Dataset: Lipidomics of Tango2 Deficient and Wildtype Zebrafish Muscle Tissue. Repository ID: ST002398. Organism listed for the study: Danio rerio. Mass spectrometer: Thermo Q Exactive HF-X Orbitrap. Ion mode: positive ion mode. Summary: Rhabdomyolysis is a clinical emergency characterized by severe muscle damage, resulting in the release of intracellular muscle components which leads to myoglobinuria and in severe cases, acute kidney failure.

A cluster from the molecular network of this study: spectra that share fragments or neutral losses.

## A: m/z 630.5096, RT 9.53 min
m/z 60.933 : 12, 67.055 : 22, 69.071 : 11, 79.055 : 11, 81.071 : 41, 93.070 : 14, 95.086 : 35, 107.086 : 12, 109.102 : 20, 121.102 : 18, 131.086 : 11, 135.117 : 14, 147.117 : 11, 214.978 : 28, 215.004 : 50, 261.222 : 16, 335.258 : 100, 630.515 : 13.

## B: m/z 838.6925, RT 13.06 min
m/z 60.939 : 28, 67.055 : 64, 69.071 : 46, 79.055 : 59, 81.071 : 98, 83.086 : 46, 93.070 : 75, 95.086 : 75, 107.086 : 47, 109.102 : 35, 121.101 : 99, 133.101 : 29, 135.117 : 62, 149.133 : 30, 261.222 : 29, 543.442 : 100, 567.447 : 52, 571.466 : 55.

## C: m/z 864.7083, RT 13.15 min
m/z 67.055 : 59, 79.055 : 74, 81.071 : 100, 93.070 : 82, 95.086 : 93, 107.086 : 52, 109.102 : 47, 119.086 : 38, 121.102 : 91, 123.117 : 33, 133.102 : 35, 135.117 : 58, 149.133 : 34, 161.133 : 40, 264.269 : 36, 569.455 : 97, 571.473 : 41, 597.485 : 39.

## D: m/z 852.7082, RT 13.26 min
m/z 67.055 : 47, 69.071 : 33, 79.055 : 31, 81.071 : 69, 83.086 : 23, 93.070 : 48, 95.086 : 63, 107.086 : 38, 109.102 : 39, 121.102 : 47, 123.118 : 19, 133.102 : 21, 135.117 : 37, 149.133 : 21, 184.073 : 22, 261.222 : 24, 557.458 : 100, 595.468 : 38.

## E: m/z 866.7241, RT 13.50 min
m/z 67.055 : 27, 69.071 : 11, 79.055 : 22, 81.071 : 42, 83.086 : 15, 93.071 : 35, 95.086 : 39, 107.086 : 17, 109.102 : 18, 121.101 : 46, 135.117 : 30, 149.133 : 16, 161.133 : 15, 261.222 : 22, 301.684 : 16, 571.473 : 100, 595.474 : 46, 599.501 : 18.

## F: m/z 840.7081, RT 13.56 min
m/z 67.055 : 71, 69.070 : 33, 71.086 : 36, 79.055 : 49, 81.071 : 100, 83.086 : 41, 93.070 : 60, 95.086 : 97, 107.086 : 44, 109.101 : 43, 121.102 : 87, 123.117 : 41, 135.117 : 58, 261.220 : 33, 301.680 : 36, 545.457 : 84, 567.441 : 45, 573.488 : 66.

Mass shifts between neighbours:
E vs B: delta m/z 28.032, +C2H4
E vs A: delta m/z 236.214, +C16H28O
C vs B: delta m/z 26.016, +C2H2
F vs B: delta m/z 2.016, +H2
D vs B: delta m/z 14.016, +CH2

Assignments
E: triacylglycerol; TG 52:7; C55H92O6; [M+NH4]+.
B: C53H92NO6+; most likely C53H88O6 as [M+NH4]+. No structure assigned. Class: Glycerolipids.
A: Level 3: DG 18:3_18:3 | C39H64O5 | [M+NH4]+.
C: Ion formula C55H94NO6+; adduct and structure open. Class: Glycerolipids.
F: Lipid: TG 50:6 (C53H90O6, [M+NH4]+).
D: C54H94NO6+; most likely C54H90O6 as [M+NH4]+. No structure assigned. Class: Glycerolipids.
